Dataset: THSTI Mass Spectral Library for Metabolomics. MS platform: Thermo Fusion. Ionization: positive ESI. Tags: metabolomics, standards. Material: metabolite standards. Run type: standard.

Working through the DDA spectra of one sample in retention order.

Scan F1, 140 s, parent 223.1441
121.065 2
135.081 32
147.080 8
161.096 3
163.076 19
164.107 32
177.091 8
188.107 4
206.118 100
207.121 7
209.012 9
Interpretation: The ion is C12H19N2O2+.
Peaks:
  135.081 C9H11O+
  147.080 C10H11O+
  163.076 C10H11O2+
  164.107 C10H14NO+
  177.091 C11H13O2+
  206.118 C12H16NO2+

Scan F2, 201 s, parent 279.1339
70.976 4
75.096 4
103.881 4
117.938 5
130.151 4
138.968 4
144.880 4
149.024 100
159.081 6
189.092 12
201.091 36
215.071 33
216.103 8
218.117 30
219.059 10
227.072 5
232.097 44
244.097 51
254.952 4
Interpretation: Formula C14H18N2O4 ([M+H]+), rings plus double bonds: 7. No structure assigned.
Peaks:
  149.024 C8H5O3+
  159.081 C11H11O+
  189.092 C12H13O2+
  201.091 C13H13O2+
  215.071 C13H11O3+
  218.117 C13H16NO2+
  232.097 C13H14NO3+
  244.097 C14H14NO3+

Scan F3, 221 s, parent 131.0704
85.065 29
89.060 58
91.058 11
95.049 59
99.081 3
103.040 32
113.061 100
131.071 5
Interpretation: C6H11O3+; most likely C6H10O3 as [M+H]+. No structure assigned.
Candidates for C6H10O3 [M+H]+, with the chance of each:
  Mevalolactone, CC1(O)CCOC(=O)C1 (34%)
  5-hydroxy-4,4-dimethyloxolan-2-one, CC1(C)CC(=O)OC1O (5%)
  5-hydroxy-6-methyloxan-2-one, CC1OC(=O)CCC1O (4%)
  other (57%)
Peaks:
  85.065 C5H9O+
  89.060 C4H9O2+
  95.049 C6H7O+
  103.040 C4H7O3+
  113.061 C6H9O2+
  131.071 precursor

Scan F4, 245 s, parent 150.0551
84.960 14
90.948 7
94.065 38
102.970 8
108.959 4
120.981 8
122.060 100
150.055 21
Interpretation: The ion is C8H8NO2+.
Peaks:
  94.065 C6H8N+
  122.060 C7H8NO+
  150.055 precursor

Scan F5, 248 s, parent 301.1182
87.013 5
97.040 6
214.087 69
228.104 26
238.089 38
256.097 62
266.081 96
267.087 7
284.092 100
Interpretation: The ion is C16H17N2O4+.
Peaks:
  97.040 C4H5N2O+
  214.087 C13H12NO2+
  256.097 C15H14NO3+
  266.081 C16H12NO3+
  284.092 C16H14NO4+

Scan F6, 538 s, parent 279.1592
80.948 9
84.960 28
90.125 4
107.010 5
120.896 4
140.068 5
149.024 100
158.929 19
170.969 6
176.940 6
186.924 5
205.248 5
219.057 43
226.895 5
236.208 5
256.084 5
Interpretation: No annotation.

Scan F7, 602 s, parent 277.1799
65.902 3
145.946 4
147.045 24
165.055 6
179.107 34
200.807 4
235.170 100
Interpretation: The ion is C17H25O3+.
Peaks:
  165.055 C9H9O3+
  179.107 C11H15O2+
  235.170 C15H23O2+

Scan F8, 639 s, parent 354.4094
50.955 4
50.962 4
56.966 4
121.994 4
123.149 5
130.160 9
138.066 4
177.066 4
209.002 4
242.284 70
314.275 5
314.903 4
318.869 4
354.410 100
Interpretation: The ion is C24H52N+. Likely class: Organonitrogen compounds.
Peaks:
  130.160 C8H20N+
  242.284 C16H36N+
  354.410 precursor

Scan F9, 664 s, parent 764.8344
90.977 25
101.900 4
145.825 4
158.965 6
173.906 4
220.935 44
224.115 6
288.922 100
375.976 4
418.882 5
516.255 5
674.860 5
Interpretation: Unknown.

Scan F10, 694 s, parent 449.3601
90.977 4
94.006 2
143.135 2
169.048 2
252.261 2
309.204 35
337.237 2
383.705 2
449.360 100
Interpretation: C26H50NaO4+; most likely C26H50O4 as [M+Na]+. No structure assigned. Likely class: Fatty Acyls.
Candidates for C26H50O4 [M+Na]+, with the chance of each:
  bis(8-methylnonyl) hexanedioate, CC(C)CCCCCCCOC(=O)CCCCC(=O)OCCCCCCCC(C)C (24%)
  bis(2-propylheptyl) hexanedioate, CCCCCC(CCC)COC(=O)CCCCC(=O)OCC(CCC)CCCCC (13%)
  bis(2-ethyloctyl) hexanedioate, CCCCCCC(CC)COC(=O)CCCCC(=O)OCC(CC)CCCCCC (5%)
  bis(5-methyl-2-propan-2-ylhexyl) hexanedioate, CC(C)CCC(COC(=O)CCCCC(=O)OCC(CCC(C)C)C(C)C)C(C)C (4%)
  other (54%)
Peaks:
  169.048 C6H10NaO4+
  309.204 C16H30NaO4+
  449.360 precursor
